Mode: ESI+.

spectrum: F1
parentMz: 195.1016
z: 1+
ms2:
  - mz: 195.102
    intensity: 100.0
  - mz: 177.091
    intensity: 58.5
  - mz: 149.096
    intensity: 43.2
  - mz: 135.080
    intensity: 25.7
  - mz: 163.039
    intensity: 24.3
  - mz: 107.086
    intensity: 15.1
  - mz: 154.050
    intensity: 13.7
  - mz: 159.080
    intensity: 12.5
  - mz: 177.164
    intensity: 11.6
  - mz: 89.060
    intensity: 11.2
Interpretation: Ion formula C11H15O3+; adduct and structure open. Confidence 1.00. It comes off at 11.9 min.
Annotated peaks: m/z 107.086 C8H11+ loss of C3H4O3; m/z 135.080 C9H11O+ loss of C2H4O2; m/z 149.096 C10H13O+ loss of CH2O2; m/z 159.080 C11H11O+ loss of 2 H2O; m/z 177.091 C11H13O2+ loss of H2O; m/z 195.102 C11H15O3+ (precursor)

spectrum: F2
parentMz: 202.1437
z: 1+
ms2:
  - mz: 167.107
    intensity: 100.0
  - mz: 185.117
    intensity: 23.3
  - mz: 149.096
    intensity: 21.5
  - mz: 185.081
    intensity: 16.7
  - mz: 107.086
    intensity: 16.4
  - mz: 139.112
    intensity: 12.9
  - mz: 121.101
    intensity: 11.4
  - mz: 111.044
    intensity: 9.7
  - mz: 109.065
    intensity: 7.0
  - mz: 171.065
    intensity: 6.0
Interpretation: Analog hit: gamma-Decalactone | CCCCCCC1CCC(=O)O1 | [M+NH4]+ | delta +13.9793 | +O -H2. (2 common, 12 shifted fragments) That gives C10H16O3 ([M+NH4]+). Treat the relationship as a lead only. It comes off at 11.9 min.
Annotated peaks: m/z 107.086 C8H11+ loss of C2H9NO3; m/z 109.065 C7H9O+ loss of C3H11NO2; m/z 111.044 C6H7O2+ loss of C4H13NO; m/z 149.096 C10H13O+ loss of 2 H2O + NH3; m/z 167.107 C10H15O2+ loss of H2O + NH3; m/z 185.117 C10H17O3+ loss of NH3

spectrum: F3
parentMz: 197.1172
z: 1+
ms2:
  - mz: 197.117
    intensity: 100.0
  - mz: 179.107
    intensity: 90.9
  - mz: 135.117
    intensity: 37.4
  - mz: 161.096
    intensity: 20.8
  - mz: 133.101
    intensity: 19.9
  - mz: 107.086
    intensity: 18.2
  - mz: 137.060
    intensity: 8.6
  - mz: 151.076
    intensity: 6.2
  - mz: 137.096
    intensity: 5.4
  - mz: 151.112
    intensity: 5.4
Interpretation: [M+H]+ of Loliolide (C11H16O3); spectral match. CC1(C)CC(O)CC2(C)OC(=O)C=C12. It comes off at 11.9 min.
Annotated peaks: m/z 107.086 C8H11+ loss of C3H6O3; m/z 133.101 C10H13+ loss of CH2O2 + H2O; m/z 135.117 C10H15+ loss of CH2O3; m/z 137.060 C8H9O2+ loss of C3H8O; m/z 137.096 C9H13O+ loss of C2H4O2; m/z 151.076 C9H11O2+ loss of C2H6O; m/z 151.112 C10H15O+ loss of CH2O2; m/z 161.096 C11H13O+ loss of 2 H2O; m/z 179.107 C11H15O2+ loss of H2O; m/z 197.117 C11H17O3+ (precursor)

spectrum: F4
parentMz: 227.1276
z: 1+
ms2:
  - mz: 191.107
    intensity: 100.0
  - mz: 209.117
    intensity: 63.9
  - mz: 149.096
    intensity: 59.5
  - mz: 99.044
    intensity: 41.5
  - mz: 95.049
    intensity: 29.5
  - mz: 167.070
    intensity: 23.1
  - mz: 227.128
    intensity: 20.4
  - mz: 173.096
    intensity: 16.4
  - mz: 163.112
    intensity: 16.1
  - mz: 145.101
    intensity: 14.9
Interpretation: Likely formula C12H18O4 ([M+H]+, ion C12H19O4+). Confidence 0.93. It comes off at 11.9 min.
Annotated peaks: m/z 95.049 C6H7O+; m/z 99.044 C5H7O2+; m/z 145.101 C11H13+ loss of CH6O4; m/z 149.096 C10H13O+ loss of C2H6O3; m/z 163.112 C11H15O+ loss of CH2O2 + H2O; m/z 167.070 C9H11O3+ loss of C3H8O; m/z 173.096 C12H13O+ loss of 3 H2O; m/z 191.107 C12H15O2+ loss of 2 H2O; m/z 209.117 C12H17O3+ loss of H2O; m/z 227.128 C12H19O4+ (precursor)

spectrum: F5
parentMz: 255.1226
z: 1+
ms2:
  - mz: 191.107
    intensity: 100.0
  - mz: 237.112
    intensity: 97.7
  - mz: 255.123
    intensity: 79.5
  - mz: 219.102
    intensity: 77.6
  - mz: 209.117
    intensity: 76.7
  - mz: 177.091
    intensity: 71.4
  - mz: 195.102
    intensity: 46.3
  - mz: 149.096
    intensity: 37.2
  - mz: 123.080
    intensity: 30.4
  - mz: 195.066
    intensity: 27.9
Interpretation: Likely formula C13H18O5 ([M+H]+, ion C13H19O5+). Confidence 0.87. It comes off at 11.9 min.
Annotated peaks: m/z 123.080 C8H11O+; m/z 149.096 C10H13O+; m/z 177.091 C11H13O2+ loss of C2H6O3; m/z 191.107 C12H15O2+ loss of CH2O2 + H2O; m/z 195.066 C10H11O4+ loss of C3H8O; m/z 195.102 C11H15O3+ loss of C2H4O2; m/z 209.117 C12H17O3+ loss of CH2O2; m/z 219.102 C13H15O3+ loss of 2 H2O; m/z 237.112 C13H17O4+ loss of H2O; m/z 255.123 C13H19O5+ (precursor)

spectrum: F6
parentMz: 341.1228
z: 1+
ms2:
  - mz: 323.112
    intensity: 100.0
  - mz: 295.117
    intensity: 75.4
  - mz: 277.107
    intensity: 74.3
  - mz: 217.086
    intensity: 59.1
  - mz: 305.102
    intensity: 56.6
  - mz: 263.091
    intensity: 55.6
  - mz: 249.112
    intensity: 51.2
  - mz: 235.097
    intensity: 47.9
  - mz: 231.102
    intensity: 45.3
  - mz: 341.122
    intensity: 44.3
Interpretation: Likely formula C16H20O8 ([M+H]+, ion C16H21O8+). Confidence 0.86. It comes off at 11.9 min.
Annotated peaks: m/z 217.086 C13H13O3+; m/z 231.102 C14H15O3+; m/z 235.097 C13H15O4+; m/z 249.112 C14H17O4+ loss of C2H4O4; m/z 263.091 C14H15O5+ loss of C2H6O3; m/z 277.107 C15H17O5+ loss of CH2O2 + H2O; m/z 295.117 C15H19O6+ loss of CH2O2; m/z 305.102 C16H17O6+ loss of 2 H2O; m/z 323.112 C16H19O7+ loss of H2O; m/z 341.122 C16H21O8+ (precursor)

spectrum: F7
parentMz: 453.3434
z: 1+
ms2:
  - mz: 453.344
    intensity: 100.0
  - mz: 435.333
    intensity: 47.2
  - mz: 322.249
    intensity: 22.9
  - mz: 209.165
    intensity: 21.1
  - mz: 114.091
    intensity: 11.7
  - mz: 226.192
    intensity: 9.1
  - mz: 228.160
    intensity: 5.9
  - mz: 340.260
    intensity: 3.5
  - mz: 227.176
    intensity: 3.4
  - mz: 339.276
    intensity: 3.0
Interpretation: Ion formula C24H45N4O4+; adduct and structure open. Confidence 0.98. It comes off at 11.8 min.
Annotated peaks: m/z 114.091 C6H12NO+; m/z 209.165 C12H21N2O+; m/z 226.192 C12H24N3O+; m/z 227.176 C12H23N2O2+; m/z 228.160 C12H22NO3+; m/z 322.249 C18H32N3O2+; m/z 339.276 C18H35N4O2+; m/z 340.260 C18H34N3O3+; m/z 435.333 C24H43N4O3+ loss of H2O; m/z 453.344 C24H45N4O4+ (precursor)

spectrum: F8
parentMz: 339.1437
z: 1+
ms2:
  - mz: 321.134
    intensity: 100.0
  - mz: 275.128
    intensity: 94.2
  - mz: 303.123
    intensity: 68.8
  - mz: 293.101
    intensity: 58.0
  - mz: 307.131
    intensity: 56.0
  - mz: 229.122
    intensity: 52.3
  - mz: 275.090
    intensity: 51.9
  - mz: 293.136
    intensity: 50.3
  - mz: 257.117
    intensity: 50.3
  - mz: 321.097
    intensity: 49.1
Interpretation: Likely formula C17H22O7 ([M+H]+, ion C17H23O7+). Confidence 0.96. It comes off at 11.9 min.
Annotated peaks: m/z 229.122 C15H17O2+; m/z 257.117 C16H17O3+ loss of CH6O4; m/z 275.128 C16H19O4+ loss of CH2O2 + H2O; m/z 303.123 C17H19O5+ loss of 2 H2O; m/z 321.134 C17H21O6+ loss of H2O

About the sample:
Listed for the study as a whole: Synechococcus, environmental samples
Mass spectrometer: Q Exactive HF
Preparation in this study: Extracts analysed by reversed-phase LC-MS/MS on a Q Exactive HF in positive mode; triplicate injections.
Method: positive mode LC-MS/MS, Q Exactive HF
Study: DOM Interlab-LCMS 2021 - Lab24
Keywords: InterLab Study, DOM
